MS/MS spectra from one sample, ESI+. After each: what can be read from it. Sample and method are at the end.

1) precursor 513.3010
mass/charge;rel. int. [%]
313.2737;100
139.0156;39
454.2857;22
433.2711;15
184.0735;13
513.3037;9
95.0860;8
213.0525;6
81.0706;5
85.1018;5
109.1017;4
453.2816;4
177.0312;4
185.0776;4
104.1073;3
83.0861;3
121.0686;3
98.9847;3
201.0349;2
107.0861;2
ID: Not annotated. Eluted at 10.3 min.

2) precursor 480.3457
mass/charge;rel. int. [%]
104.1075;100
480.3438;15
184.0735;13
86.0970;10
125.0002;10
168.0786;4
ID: The ion is C24H51NO6P+. Class: Glycerophospholipids. (p = 1.00). Eluted at 10.2 min.
Peak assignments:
- 86.0970 C5H12N+
- 104.1075 C5H14NO+
- 125.0002 C2H6O4P+
- 184.0735 C5H15NO4P+
- 480.3438 precursor

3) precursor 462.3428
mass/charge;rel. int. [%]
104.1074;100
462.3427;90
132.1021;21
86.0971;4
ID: The ion is C24H48NO7+. (p = 0.90). Eluted at 9.9 min.
Peak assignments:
- 104.1074 C5H14NO+
- 132.1021 C6H14NO2+
- 462.3427 precursor

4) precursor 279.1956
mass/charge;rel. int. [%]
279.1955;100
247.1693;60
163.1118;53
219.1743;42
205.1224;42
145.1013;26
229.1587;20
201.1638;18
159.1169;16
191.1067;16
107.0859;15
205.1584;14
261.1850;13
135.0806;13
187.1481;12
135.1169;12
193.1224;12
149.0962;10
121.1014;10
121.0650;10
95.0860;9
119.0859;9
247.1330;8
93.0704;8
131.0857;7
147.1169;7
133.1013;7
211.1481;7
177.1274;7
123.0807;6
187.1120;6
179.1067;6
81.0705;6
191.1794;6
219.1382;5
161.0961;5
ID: The ion is C17H27O3+. (p = 1.00). Eluted at 10.2 min.
Peak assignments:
- 81.0705 C6H9+ (loss of C11H18O3)
- 93.0704 C7H9+ (loss of C10H18O3)
- 95.0860 C7H11+ (loss of C10H16O3)
- 107.0859 C8H11+ (loss of C9H16O3)
- 119.0859 C9H11+ (loss of C8H16O3)
- 121.0650 C8H9O+ (loss of C9H18O2)
- 121.1014 C9H13+ (loss of C8H14O3)
- 123.0807 C8H11O+ (loss of C9H16O2)
- 131.0857 C10H11+ (loss of C7H16O3)
- 133.1013 C10H13+ (loss of C7H14O3)
- 135.0806 C9H11O+ (loss of C8H16O2)
- 135.1169 C10H15+ (loss of C7H12O3)
- 145.1013 C11H13+ (loss of C6H14O3)
- 147.1169 C11H15+ (loss of C6H12O3)
- 149.0962 C10H13O+ (loss of C7H14O2)
- 159.1169 C12H15+ (loss of C5H12O3)
- 161.0961 C11H13O+ (loss of C6H14O2)
- 163.1118 C11H15O+ (loss of C6H12O2)
- 177.1274 C12H17O+ (loss of C5H10O2)
- 179.1067 C11H15O2+ (loss of C6H12O)
- 187.1481 C14H19+ (loss of C3H8O3)
- 191.1067 C12H15O2+ (loss of C5H12O)
- 191.1794 C14H23+ (loss of C3H4O3)
- 193.1224 C12H17O2+ (loss of C5H10O)
- 201.1638 C15H21+ (loss of C2H6O3)
- 205.1224 C13H17O2+ (loss of C4H10O)
- 205.1584 C14H21O+ (loss of C3H6O2)
- 211.1481 C16H19+ (loss of CH8O3)
- 219.1382 C14H19O2+ (loss of C3H8O)
- 219.1743 C15H23O+ (loss of C2H4O2)
- 229.1587 C16H21O+ (loss of CH6O2)
- 247.1693 C16H23O2+ (loss of CH4O)
- 261.1850 C17H25O2+ (loss of H2O)
- 279.1955 precursor

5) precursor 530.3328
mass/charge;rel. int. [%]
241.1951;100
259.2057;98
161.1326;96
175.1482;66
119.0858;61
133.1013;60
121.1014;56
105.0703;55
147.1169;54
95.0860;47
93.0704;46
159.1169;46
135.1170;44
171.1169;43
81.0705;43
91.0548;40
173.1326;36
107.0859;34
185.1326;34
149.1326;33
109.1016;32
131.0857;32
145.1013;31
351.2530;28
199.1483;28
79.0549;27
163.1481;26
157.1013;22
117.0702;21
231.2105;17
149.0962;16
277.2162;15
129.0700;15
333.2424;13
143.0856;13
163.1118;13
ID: Ion C27H48NO9+, likely [M+NH4]+ of C27H44O9; structure open. (p = 0.97). Eluted at 9.8 min.
Peak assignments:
- 79.0549 C6H7+
- 81.0705 C6H9+
- 91.0548 C7H7+
- 93.0704 C7H9+
- 95.0860 C7H11+
- 105.0703 C8H9+
- 107.0859 C8H11+
- 109.1016 C8H13+
- 117.0702 C9H9+
- 119.0858 C9H11+
- 121.1014 C9H13+
- 129.0700 C10H9+
- 131.0857 C10H11+
- 133.1013 C10H13+
- 135.1170 C10H15+
- 143.0856 C11H11+
- 145.1013 C11H13+
- 147.1169 C11H15+
- 149.0962 C10H13O+
- 149.1326 C11H17+
- 157.1013 C12H13+
- 159.1169 C12H15+
- 161.1326 C12H17+
- 163.1118 C11H15O+
- 163.1481 C12H19+
- 171.1169 C13H15+
- 173.1326 C13H17+
- 175.1482 C13H19+
- 185.1326 C14H17+
- 199.1483 C15H19+
- 241.1951 C18H25+
- 259.2057 C18H27O+
- 277.2162 C18H29O2+

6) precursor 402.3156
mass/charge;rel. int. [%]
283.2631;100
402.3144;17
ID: Unknown. Eluted at 10.3 min.

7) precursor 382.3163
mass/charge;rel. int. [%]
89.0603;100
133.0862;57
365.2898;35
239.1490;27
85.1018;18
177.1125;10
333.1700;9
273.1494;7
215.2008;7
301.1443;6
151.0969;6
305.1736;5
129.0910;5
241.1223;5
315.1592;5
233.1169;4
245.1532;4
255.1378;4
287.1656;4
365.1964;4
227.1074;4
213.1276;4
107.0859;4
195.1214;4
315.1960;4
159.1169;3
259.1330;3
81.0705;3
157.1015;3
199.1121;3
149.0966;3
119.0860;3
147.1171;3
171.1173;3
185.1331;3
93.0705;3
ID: Ion C19H44NO6+, likely [M+NH4]+ of C19H40O6; structure open. Class: Organooxygen compounds. (p = 0.95). Eluted at 10.0 min.
Possible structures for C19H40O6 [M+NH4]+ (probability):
- 3,6,9,12,15-Pentaoxatetracosan-1-ol, CCCCCCCCCOCCOCCOCCOCCOCCO: 0.30
- CC(C)CCCCCCOCCOCCOCCOCCOCCO: 0.05
- CCCCCC(C)CCOCCOCCOCCOCCOCCO: 0.03
- not listed: 0.62
Peak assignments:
- 85.1018 C6H13+
- 89.0603 C4H9O2+
- 129.0910 C7H13O2+
- 133.0862 C6H13O3+
- 151.0969 C6H15O4+
- 177.1125 C8H17O4+
- 239.1490 C10H23O6+ (loss of C9H21N)

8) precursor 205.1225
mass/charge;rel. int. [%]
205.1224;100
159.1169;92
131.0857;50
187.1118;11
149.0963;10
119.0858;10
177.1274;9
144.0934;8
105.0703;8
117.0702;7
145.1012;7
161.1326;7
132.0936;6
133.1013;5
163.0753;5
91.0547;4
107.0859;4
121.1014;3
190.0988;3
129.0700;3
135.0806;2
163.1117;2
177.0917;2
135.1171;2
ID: The ion is C13H17O2+. (p = 1.00). Eluted at 9.5 min.
Peak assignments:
- 91.0547 C7H7+ (loss of C6H10O2)
- 105.0703 C8H9+ (loss of C5H8O2)
- 107.0859 C8H11+ (loss of C5H6O2)
- 117.0702 C9H9+ (loss of C4H8O2)
- 119.0858 C9H11+ (loss of C4H6O2)
- 131.0857 C10H11+ (loss of C3H6O2)
- 133.1013 C10H13+ (loss of C3H4O2)
- 145.1012 C11H13+ (loss of C2H4O2)
- 149.0963 C10H13O+ (loss of C3H4O)
- 159.1169 C12H15+ (loss of CH2O2)
- 161.1326 C12H17+ (loss of CO2)
- 163.0753 C10H11O2+ (loss of C3H6)
- 177.1274 C12H17O+ (loss of CO)
- 187.1118 C13H15O+ (loss of H2O)
- 205.1224 precursor

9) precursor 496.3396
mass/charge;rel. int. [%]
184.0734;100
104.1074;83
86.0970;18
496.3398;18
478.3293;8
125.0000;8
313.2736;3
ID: Lipid: LPC 16:0 (C24H50NO7P, [M+H]+). Eluted at 10.3 min.
Peak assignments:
- 86.0970 C5H12N+
- 104.1074 C5H14NO+
- 125.0000 C2H6O4P+
- 184.0734 C5H15NO4P+
- 478.3293 C24H49NO6P+ (loss of H2O)
- 496.3398 precursor

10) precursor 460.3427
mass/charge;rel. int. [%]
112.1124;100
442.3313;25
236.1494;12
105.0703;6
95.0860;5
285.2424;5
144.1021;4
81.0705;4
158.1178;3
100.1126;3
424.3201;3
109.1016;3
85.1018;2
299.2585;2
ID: The ion is C28H46NO4+. (p = 0.99). Eluted at 10.1 min.
Peak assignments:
- 95.0860 C7H11+
- 105.0703 C8H9+
- 112.1124 C7H14N+
- 144.1021 C7H14NO2+

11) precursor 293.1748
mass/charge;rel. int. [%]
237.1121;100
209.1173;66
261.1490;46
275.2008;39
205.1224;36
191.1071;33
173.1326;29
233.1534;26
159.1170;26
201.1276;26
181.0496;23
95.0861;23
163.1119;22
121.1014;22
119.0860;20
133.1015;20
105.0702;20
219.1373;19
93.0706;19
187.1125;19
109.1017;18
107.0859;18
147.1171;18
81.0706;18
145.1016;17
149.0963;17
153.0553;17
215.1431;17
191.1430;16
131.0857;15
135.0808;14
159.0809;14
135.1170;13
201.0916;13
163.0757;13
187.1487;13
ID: The ion is C17H25O4+. (p = 1.00). Eluted at 10.2 min.
Peak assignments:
- 81.0706 C6H9+
- 93.0706 C7H9+
- 95.0861 C7H11+ (loss of C10H14O4)
- 105.0702 C8H9+ (loss of C9H16O4)
- 107.0859 C8H11+ (loss of C9H14O4)
- 109.1017 C8H13+ (loss of C9H12O4)
- 119.0860 C9H11+ (loss of C8H14O4)
- 121.1014 C9H13+ (loss of C8H12O4)
- 131.0857 C10H11+ (loss of C7H14O4)
- 133.1015 C10H13+ (loss of C7H12O4)
- 135.0808 C9H11O+ (loss of C8H14O3)
- 135.1170 C10H15+ (loss of C7H10O4)
- 145.1016 C11H13+ (loss of C6H12O4)
- 147.1171 C11H15+ (loss of C6H10O4)
- 149.0963 C10H13O+ (loss of C7H12O3)
- 153.0553 C8H9O3+ (loss of C9H16O)
- 159.0809 C11H11O+ (loss of C6H14O3)
- 159.1170 C12H15+ (loss of C5H10O4)
- 163.0757 C10H11O2+ (loss of C7H14O2)
- 163.1119 C11H15O+ (loss of C6H10O3)
- 173.1326 C13H17+ (loss of C4H8O4)
- 181.0496 C9H9O4+ (loss of C8H16)
- 187.1125 C13H15O+ (loss of C4H10O3)
- 187.1487 C14H19+ (loss of C3H6O4)
- 191.1071 C12H15O2+ (loss of C5H10O2)
- 191.1430 C13H19O+ (loss of C4H6O3)
- 201.1276 C14H17O+ (loss of C3H8O3)
- 205.1224 C13H17O2+ (loss of C4H8O2)
- 209.1173 C12H17O3+ (loss of C5H8O)
- 215.1431 C15H19O+ (loss of C2H6O3)
- 237.1121 C13H17O4+ (loss of C4H8)
- 261.1490 C16H21O3+ (loss of CH4O)

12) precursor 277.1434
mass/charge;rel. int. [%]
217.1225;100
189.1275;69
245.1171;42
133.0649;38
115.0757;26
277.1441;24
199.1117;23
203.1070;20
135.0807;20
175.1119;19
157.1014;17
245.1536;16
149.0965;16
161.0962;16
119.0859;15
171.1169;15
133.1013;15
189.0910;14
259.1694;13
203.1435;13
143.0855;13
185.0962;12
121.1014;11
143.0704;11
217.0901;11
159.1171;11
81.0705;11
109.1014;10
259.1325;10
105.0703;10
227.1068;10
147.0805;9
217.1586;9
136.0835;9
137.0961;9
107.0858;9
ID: The ion is C16H21O4+. (p = 1.00). Eluted at 9.6 min.
Peak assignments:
- 81.0705 C6H9+ (loss of C10H12O4)
- 105.0703 C8H9+ (loss of C8H12O4)
- 107.0858 C8H11+ (loss of C8H10O4)
- 109.1014 C8H13+ (loss of C8H8O4)
- 115.0757 C6H11O2+ (loss of C10H10O2)
- 119.0859 C9H11+ (loss of C7H10O4)
- 121.1014 C9H13+ (loss of C7H8O4)
- 133.0649 C9H9O+ (loss of C7H12O3)
- 133.1013 C10H13+ (loss of C6H8O4)
- 135.0807 C9H11O+ (loss of C7H10O3)
- 137.0961 C9H13O+ (loss of C7H8O3)
- 143.0704 C7H11O3+ (loss of C9H10O)
- 143.0855 C11H11+ (loss of C5H10O4)
- 147.0805 C10H11O+ (loss of C6H10O3)
- 149.0965 C10H13O+ (loss of C6H8O3)
- 157.1014 C12H13+ (loss of C4H8O4)
- 159.1171 C12H15+ (loss of C4H6O4)
- 161.0962 C11H13O+ (loss of C5H8O3)
- 171.1169 C13H15+ (loss of C3H6O4)
- 175.1119 C12H15O+ (loss of C4H6O3)
- 185.0962 C13H13O+ (loss of C3H8O3)
- 189.0910 C12H13O2+ (loss of C4H8O2)
- 189.1275 C13H17O+ (loss of C3H4O3)
- 199.1117 C14H15O+ (loss of C2H6O3)
- 203.1070 C13H15O2+ (loss of C3H6O2)
- 203.1435 C14H19O+ (loss of C2H2O3)
- 217.1225 C14H17O2+ (loss of C2H4O2)
- 227.1068 C15H15O2+ (loss of CH6O2)
- 277.1441 precursor

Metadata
Source given for the study: environmental samples
Acquired on: Q Exactive
Study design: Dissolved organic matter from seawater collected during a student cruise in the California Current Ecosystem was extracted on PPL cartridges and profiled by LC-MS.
Material: seawater dissolved organic matter
Setting: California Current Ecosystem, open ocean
Extract: solid-phase extraction, PPL cartridge
Data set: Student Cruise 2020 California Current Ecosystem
Keywords: DOM, Ocean, CCE
